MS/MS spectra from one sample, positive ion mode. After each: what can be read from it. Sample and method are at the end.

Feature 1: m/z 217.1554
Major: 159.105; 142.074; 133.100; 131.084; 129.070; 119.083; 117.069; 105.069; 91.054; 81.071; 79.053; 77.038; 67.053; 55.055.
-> The ion is C15H21O+. Confidence 1.00. Retention time: 21.3 min.
Fragment ions: m/z 55.055 C4H7+; m/z 67.053 C5H7+; m/z 77.038 C6H5+; m/z 79.053 C6H7+; m/z 81.071 C6H9+; m/z 91.054 C7H7+; m/z 105.069 C8H9+; m/z 117.069 C9H9+

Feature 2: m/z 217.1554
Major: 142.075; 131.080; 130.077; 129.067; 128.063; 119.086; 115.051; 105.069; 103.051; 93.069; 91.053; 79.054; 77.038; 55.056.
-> The ion is C15H21O+. Confidence 1.00. Retention time: 21.3 min.
Fragment ions: m/z 77.038 C6H5+; m/z 79.054 C6H7+; m/z 91.053 C7H7+; m/z 93.069 C7H9+; m/z 105.069 C8H9+; m/z 119.086 C9H11+ (loss of C6H10O)

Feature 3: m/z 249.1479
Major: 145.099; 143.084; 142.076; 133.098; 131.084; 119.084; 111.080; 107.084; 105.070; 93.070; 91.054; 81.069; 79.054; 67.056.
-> Likely formula C15H20O3 ([M+H]+, ion C15H21O3+). Class: Prenol lipids. Confidence 0.92. Retention time: 21.3 min.
Fragment ions: m/z 79.054 C6H7+; m/z 81.069 C6H9+; m/z 91.054 C7H7+; m/z 93.070 C7H9+; m/z 105.070 C8H9+; m/z 107.084 C8H11+; m/z 111.080 C7H11O+; m/z 119.084 C9H11+; m/z 143.084 C11H11+

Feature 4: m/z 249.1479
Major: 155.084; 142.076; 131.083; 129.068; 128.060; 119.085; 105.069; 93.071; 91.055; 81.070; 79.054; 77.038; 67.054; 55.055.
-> Likely formula C15H20O3 ([M+H]+, ion C15H21O3+). Class: Prenol lipids. Confidence 0.96. Retention time: 21.3 min.
Fragment ions: m/z 55.055 C4H7+; m/z 67.054 C5H7+; m/z 77.038 C6H5+; m/z 79.054 C6H7+; m/z 81.070 C6H9+; m/z 91.055 C7H7+; m/z 93.071 C7H9+; m/z 105.069 C8H9+; m/z 119.085 C9H11+; m/z 155.084 C12H11+ (loss of C3H10O3)

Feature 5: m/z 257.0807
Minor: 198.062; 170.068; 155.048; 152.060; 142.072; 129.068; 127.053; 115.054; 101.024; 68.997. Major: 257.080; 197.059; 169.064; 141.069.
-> The ion is C15H13O4+. Confidence 0.91. Retention time: 21.3 min.
Fragment ions: m/z 68.997 C3HO2+; m/z 101.024 C4H5O3+; m/z 115.054 C9H7+; m/z 127.053 C10H7+; m/z 141.069 C11H9+; m/z 155.048 C11H7O+; m/z 169.064 C12H9O+ (loss of C3H4O3); m/z 197.059 C13H9O2+ (loss of C2H4O2); m/z 257.080 C15H13O4+ (precursor)

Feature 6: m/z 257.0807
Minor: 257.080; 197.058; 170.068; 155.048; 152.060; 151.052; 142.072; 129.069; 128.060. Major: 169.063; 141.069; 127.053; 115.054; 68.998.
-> The ion is C15H13O4+. Confidence 0.91. Retention time: 21.3 min.
Fragment ions: m/z 68.998 C3HO2+; m/z 115.054 C9H7+; m/z 127.053 C10H7+; m/z 141.069 C11H9+; m/z 151.052 C12H7+; m/z 155.048 C11H7O+; m/z 169.063 C12H9O+ (loss of C3H4O3); m/z 197.058 C13H9O2+ (loss of C2H4O2); m/z 257.080 C15H13O4+ (precursor)

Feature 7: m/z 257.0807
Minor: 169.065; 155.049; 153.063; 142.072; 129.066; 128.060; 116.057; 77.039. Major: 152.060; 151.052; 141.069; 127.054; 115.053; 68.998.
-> The ion is C15H13O4+. Confidence 0.91. Retention time: 21.3 min.
Fragment ions: m/z 68.998 C3HO2+; m/z 77.039 C6H5+; m/z 115.053 C9H7+; m/z 127.054 C10H7+; m/z 141.069 C11H9+; m/z 151.052 C12H7+; m/z 169.065 C12H9O+ (loss of C3H4O3)

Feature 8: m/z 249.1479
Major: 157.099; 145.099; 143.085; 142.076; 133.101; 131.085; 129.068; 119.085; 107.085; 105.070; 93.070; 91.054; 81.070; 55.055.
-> Likely formula C15H20O3 ([M+H]+, ion C15H21O3+). Class: Prenol lipids. Confidence 0.93. Retention time: 21.3 min.
Fragment ions: m/z 55.055 C4H7+; m/z 81.070 C6H9+; m/z 91.054 C7H7+; m/z 93.070 C7H9+; m/z 105.070 C8H9+; m/z 107.085 C8H11+; m/z 119.085 C9H11+; m/z 143.085 C11H11+

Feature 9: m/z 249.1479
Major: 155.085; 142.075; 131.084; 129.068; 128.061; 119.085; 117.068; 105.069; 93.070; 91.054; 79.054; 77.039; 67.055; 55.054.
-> Likely formula C15H20O3 ([M+H]+, ion C15H21O3+). Confidence 0.96. Retention time: 21.3 min.
Fragment ions: m/z 55.054 C4H7+; m/z 67.055 C5H7+; m/z 77.039 C6H5+; m/z 79.054 C6H7+; m/z 91.054 C7H7+; m/z 93.070 C7H9+; m/z 105.069 C8H9+; m/z 117.068 C9H9+; m/z 119.085 C9H11+; m/z 155.085 C12H11+ (loss of C3H10O3)

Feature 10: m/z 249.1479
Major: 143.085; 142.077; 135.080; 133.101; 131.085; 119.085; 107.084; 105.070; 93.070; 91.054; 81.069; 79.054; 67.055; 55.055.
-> Likely formula C15H20O3 ([M+H]+, ion C15H21O3+). Class: Prenol lipids. Confidence 0.92. Retention time: 21.4 min.
Fragment ions: m/z 55.055 C4H7+; m/z 67.055 C5H7+; m/z 79.054 C6H7+; m/z 81.069 C6H9+; m/z 91.054 C7H7+; m/z 93.070 C7H9+; m/z 105.070 C8H9+; m/z 107.084 C8H11+; m/z 119.085 C9H11+; m/z 135.080 C9H11O+; m/z 143.085 C11H11+

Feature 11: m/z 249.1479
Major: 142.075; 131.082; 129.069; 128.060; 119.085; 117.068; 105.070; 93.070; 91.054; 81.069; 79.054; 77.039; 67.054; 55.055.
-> Likely formula C15H20O3 ([M+H]+, ion C15H21O3+). Class: Prenol lipids. Confidence 0.96. Retention time: 21.4 min.
Fragment ions: m/z 55.055 C4H7+; m/z 67.054 C5H7+; m/z 77.039 C6H5+; m/z 79.054 C6H7+; m/z 81.069 C6H9+; m/z 91.054 C7H7+; m/z 93.070 C7H9+; m/z 105.070 C8H9+; m/z 117.068 C9H9+; m/z 119.085 C9H11+

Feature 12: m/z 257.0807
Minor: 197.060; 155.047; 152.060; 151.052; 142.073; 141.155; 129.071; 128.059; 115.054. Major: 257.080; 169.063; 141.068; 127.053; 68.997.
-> The ion is C15H13O4+. Confidence 0.91. Retention time: 21.4 min.
Fragment ions: m/z 68.997 C3HO2+; m/z 115.054 C9H7+; m/z 127.053 C10H7+; m/z 141.068 C11H9+; m/z 151.052 C12H7+; m/z 155.047 C11H7O+; m/z 169.063 C12H9O+ (loss of C3H4O3); m/z 197.060 C13H9O2+ (loss of C2H4O2); m/z 257.080 C15H13O4+ (precursor)

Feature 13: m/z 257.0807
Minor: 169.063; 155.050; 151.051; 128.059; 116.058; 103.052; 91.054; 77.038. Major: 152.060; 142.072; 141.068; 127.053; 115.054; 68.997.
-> The ion is C15H13O4+. Confidence 0.91. Retention time: 21.4 min.
Fragment ions: m/z 68.997 C3HO2+; m/z 77.038 C6H5+; m/z 91.054 C7H7+; m/z 115.054 C9H7+; m/z 127.053 C10H7+; m/z 141.068 C11H9+; m/z 155.050 C11H7O+; m/z 169.063 C12H9O+ (loss of C3H4O3)

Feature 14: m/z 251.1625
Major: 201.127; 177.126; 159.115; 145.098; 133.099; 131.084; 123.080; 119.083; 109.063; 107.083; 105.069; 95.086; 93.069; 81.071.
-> Likely formula C15H22O3 ([M+H]+, ion C15H23O3+). Confidence 0.91. Retention time: 21.4 min.
Fragment ions: m/z 81.071 C6H9+; m/z 93.069 C7H9+; m/z 95.086 C7H11+; m/z 105.069 C8H9+; m/z 109.063 C7H9O+; m/z 119.083 C9H11+; m/z 123.080 C8H11O+; m/z 159.115 C12H15+ (loss of C3H8O3); m/z 177.126 C12H17O+ (loss of C3H6O2); m/z 201.127 C14H17O+ (loss of CH6O2)

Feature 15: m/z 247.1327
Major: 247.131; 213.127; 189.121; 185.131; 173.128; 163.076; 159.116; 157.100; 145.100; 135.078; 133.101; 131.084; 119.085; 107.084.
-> The ion is C15H19O3+. Class: Prenol lipids. Confidence 0.99. Retention time: 21.5 min.
Fragment ions: m/z 107.084 C8H11+; m/z 119.085 C9H11+; m/z 157.100 C12H13+ (loss of C3H6O3); m/z 159.116 C12H15+ (loss of C3H4O3); m/z 163.076 C10H11O2+ (loss of C5H8O); m/z 185.131 C14H17+ (loss of CH2O3); m/z 247.131 C15H19O3+ (precursor)

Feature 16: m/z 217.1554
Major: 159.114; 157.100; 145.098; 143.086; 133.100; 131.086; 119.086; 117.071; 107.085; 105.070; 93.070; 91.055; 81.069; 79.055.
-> The ion is C15H21O+. Confidence 1.00. Retention time: 21.5 min.
Fragment ions: m/z 79.055 C6H7+; m/z 81.069 C6H9+; m/z 91.055 C7H7+; m/z 93.070 C7H9+; m/z 105.070 C8H9+; m/z 107.085 C8H11+; m/z 119.086 C9H11+ (loss of C6H10O); m/z 143.086 C11H11+ (loss of C4H10O); m/z 157.100 C12H13+ (loss of C3H8O)

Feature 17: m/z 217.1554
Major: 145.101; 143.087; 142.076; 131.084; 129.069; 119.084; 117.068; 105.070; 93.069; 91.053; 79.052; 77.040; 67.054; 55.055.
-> The ion is C15H21O+. Confidence 1.00. Retention time: 21.5 min.
Fragment ions: m/z 55.055 C4H7+; m/z 67.054 C5H7+; m/z 77.040 C6H5+; m/z 91.053 C7H7+; m/z 93.069 C7H9+; m/z 105.070 C8H9+; m/z 117.068 C9H9+; m/z 119.084 C9H11+ (loss of C6H10O)

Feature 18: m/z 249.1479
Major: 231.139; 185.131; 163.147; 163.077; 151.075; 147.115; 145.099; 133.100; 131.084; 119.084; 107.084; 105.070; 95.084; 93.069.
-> Likely formula C15H20O3 ([M+H]+, ion C15H21O3+). Confidence 0.77. Retention time: 21.5 min.
Fragment ions: m/z 93.069 C7H9+; m/z 95.084 C7H11+; m/z 105.070 C8H9+; m/z 107.084 C8H11+; m/z 119.084 C9H11+; m/z 147.115 C11H15+; m/z 151.075 C9H11O2+ (loss of C6H10O); m/z 163.147 C12H19+ (loss of C3H2O3); m/z 185.131 C14H17+ (loss of CH2O2 + H2O); m/z 231.139 C15H19O2+ (loss of H2O)

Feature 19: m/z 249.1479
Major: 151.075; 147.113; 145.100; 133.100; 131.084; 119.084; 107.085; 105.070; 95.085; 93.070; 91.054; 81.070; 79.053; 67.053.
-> The ion is C15H21O3+. Confidence 1.00. Retention time: 21.5 min.
Fragment ions: m/z 67.053 C5H7+; m/z 79.053 C6H7+; m/z 81.070 C6H9+; m/z 91.054 C7H7+; m/z 93.070 C7H9+; m/z 95.085 C7H11+; m/z 105.070 C8H9+; m/z 107.085 C8H11+; m/z 119.084 C9H11+; m/z 151.075 C9H11O2+ (loss of C6H10O)

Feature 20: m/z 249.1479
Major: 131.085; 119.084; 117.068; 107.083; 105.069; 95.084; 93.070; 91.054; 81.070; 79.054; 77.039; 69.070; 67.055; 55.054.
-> Likely formula C15H20O3 ([M+H]+, ion C15H21O3+). Class: Prenol lipids. Confidence 0.95. Retention time: 21.5 min.
Fragment ions: m/z 55.054 C4H7+; m/z 67.055 C5H7+; m/z 69.070 C5H9+; m/z 77.039 C6H5+; m/z 79.054 C6H7+; m/z 81.070 C6H9+; m/z 91.054 C7H7+; m/z 93.070 C7H9+; m/z 95.084 C7H11+; m/z 105.069 C8H9+; m/z 107.083 C8H11+; m/z 117.068 C9H9+; m/z 119.084 C9H11+

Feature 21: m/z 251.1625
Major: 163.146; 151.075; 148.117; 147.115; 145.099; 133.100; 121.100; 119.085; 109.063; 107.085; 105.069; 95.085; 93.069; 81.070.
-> Likely formula C15H22O3 ([M+H]+, ion C15H23O3+). Confidence 0.86. Retention time: 21.6 min.
Fragment ions: m/z 81.070 C6H9+; m/z 93.069 C7H9+; m/z 95.085 C7H11+; m/z 105.069 C8H9+; m/z 107.085 C8H11+; m/z 109.063 C7H9O+; m/z 119.085 C9H11+; m/z 147.115 C11H15+; m/z 151.075 C9H11O2+; m/z 163.146 C12H19+ (loss of C3H4O3)

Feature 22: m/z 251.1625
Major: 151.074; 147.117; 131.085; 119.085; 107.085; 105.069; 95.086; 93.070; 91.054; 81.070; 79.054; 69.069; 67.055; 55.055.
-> The ion is C15H23O3+. Confidence 1.00. Retention time: 21.6 min.
Fragment ions: m/z 55.055 C4H7+; m/z 67.055 C5H7+; m/z 69.069 C5H9+; m/z 79.054 C6H7+; m/z 81.070 C6H9+; m/z 91.054 C7H7+; m/z 93.070 C7H9+; m/z 95.086 C7H11+; m/z 105.069 C8H9+; m/z 107.085 C8H11+; m/z 119.085 C9H11+; m/z 147.117 C11H15+; m/z 151.074 C9H11O2+

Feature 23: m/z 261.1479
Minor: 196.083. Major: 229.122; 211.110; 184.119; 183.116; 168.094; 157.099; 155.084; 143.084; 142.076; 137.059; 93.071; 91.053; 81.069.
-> The ion is C16H21O3+. Confidence 0.99. Retention time: 21.6 min.
Fragment ions: m/z 81.069 C6H9+; m/z 91.053 C7H7+; m/z 93.071 C7H9+; m/z 137.059 C8H9O2+; m/z 143.084 C11H11+; m/z 155.084 C12H11+; m/z 157.099 C12H13+; m/z 183.116 C14H15+ (loss of C2H6O3); m/z 211.110 C15H15O+ (loss of CH6O2); m/z 229.122 C15H17O2+ (loss of CH4O)

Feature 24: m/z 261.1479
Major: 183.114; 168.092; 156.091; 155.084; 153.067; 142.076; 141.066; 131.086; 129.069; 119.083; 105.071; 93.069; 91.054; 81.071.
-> The ion is C16H21O3+. Confidence 0.99. Retention time: 21.6 min.
Fragment ions: m/z 81.071 C6H9+; m/z 91.054 C7H7+; m/z 93.069 C7H9+; m/z 155.084 C12H11+; m/z 183.114 C14H15+ (loss of C2H6O3)

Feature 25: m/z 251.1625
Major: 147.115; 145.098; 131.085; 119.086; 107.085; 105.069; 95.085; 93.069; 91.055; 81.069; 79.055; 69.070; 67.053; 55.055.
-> Likely formula C15H22O3 ([M+H]+, ion C15H23O3+). Confidence 0.98. Retention time: 21.7 min.
Fragment ions: m/z 55.055 C4H7+; m/z 67.053 C5H7+; m/z 69.070 C5H9+; m/z 79.055 C6H7+; m/z 81.069 C6H9+; m/z 91.055 C7H7+; m/z 93.069 C7H9+; m/z 95.085 C7H11+; m/z 105.069 C8H9+; m/z 107.085 C8H11+; m/z 119.086 C9H11+; m/z 147.115 C11H15+

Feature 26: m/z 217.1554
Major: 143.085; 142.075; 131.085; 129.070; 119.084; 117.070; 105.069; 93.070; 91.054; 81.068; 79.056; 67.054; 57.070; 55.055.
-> The ion is C15H21O+. Confidence 1.00. Retention time: 21.8 min.
Fragment ions: m/z 55.055 C4H7+; m/z 57.070 C4H9+; m/z 67.054 C5H7+; m/z 91.054 C7H7+; m/z 93.070 C7H9+; m/z 105.069 C8H9+; m/z 117.070 C9H9+; m/z 119.084 C9H11+ (loss of C6H10O); m/z 143.085 C11H11+ (loss of C4H10O)

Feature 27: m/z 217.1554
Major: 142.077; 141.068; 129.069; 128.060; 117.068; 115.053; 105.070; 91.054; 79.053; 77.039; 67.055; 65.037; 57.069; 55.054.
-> The ion is C15H21O+. Confidence 1.00. Retention time: 21.9 min.
Fragment ions: m/z 55.054 C4H7+; m/z 57.069 C4H9+; m/z 65.037 C5H5+; m/z 67.055 C5H7+; m/z 77.039 C6H5+; m/z 79.053 C6H7+; m/z 91.054 C7H7+; m/z 105.070 C8H9+; m/z 115.053 C9H7+; m/z 117.068 C9H9+

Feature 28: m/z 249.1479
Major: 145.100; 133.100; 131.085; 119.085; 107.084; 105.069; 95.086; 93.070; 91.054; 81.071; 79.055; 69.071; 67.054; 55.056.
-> Likely formula C15H20O3 ([M+H]+, ion C15H21O3+). Class: Prenol lipids. Confidence 0.91. Retention time: 21.9 min.
Fragment ions: m/z 67.054 C5H7+; m/z 69.071 C5H9+; m/z 79.055 C6H7+; m/z 81.071 C6H9+; m/z 91.054 C7H7+; m/z 93.070 C7H9+; m/z 95.086 C7H11+; m/z 105.069 C8H9+; m/z 107.084 C8H11+; m/z 119.085 C9H11+

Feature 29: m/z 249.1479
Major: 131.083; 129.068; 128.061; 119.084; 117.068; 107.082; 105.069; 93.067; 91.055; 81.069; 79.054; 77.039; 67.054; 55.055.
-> Likely formula C15H20O3 ([M+H]+, ion C15H21O3+). Class: Prenol lipids. Confidence 0.95. Retention time: 21.9 min.
Fragment ions: m/z 55.055 C4H7+; m/z 67.054 C5H7+; m/z 77.039 C6H5+; m/z 79.054 C6H7+; m/z 81.069 C6H9+; m/z 91.055 C7H7+; m/z 105.069 C8H9+; m/z 117.068 C9H9+; m/z 119.084 C9H11+

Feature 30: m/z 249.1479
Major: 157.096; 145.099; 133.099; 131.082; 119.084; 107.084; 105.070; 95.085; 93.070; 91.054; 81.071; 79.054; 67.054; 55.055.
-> Likely formula C15H20O3 ([M+H]+, ion C15H21O3+). Class: Prenol lipids. Confidence 0.91. Retention time: 21.9 min.
Fragment ions: m/z 55.055 C4H7+; m/z 67.054 C5H7+; m/z 79.054 C6H7+; m/z 81.071 C6H9+; m/z 91.054 C7H7+; m/z 93.070 C7H9+; m/z 95.085 C7H11+; m/z 105.070 C8H9+; m/z 107.084 C8H11+; m/z 119.084 C9H11+

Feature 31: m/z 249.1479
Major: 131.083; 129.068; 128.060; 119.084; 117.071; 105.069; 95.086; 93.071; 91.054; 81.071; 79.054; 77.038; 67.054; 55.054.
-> The ion is C15H21O3+. Confidence 1.00. Retention time: 21.9 min.
Fragment ions: m/z 55.054 C4H7+; m/z 67.054 C5H7+; m/z 77.038 C6H5+; m/z 79.054 C6H7+; m/z 81.071 C6H9+; m/z 91.054 C7H7+; m/z 93.071 C7H9+; m/z 95.086 C7H11+; m/z 105.069 C8H9+; m/z 117.071 C9H9+; m/z 119.084 C9H11+

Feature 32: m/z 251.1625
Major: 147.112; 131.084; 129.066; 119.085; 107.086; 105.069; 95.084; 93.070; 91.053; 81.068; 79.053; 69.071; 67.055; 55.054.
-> Likely formula C15H22O3 ([M+H]+, ion C15H23O3+). Class: Prenol lipids. Confidence 0.88. Retention time: 21.9 min.
Fragment ions: m/z 55.054 C4H7+; m/z 67.055 C5H7+; m/z 79.053 C6H7+; m/z 81.068 C6H9+; m/z 91.053 C7H7+; m/z 93.070 C7H9+; m/z 95.084 C7H11+; m/z 105.069 C8H9+; m/z 107.086 C8H11+; m/z 119.085 C9H11+

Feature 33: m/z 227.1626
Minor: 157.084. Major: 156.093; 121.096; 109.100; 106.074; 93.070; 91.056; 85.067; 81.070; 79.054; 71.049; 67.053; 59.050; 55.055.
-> The ion is C13H23O3+. Confidence 0.93. Retention time: 21.9 min.
Fragment ions: m/z 55.055 C4H7+; m/z 59.050 C3H7O+; m/z 67.053 C5H7+; m/z 71.049 C4H7O+; m/z 79.054 C6H7+; m/z 81.070 C6H9+; m/z 93.070 C7H9+; m/z 109.100 C8H13+; m/z 157.084 C8H13O3+ (loss of C5H10)

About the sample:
Organism or sample type: Sarcandra hainanensis
MS platform: 6520B Q-TOF LC/MS
Material: plant extract
Project: UPLC-MS/MS data of Sarcandra hainanensis extract
Accession: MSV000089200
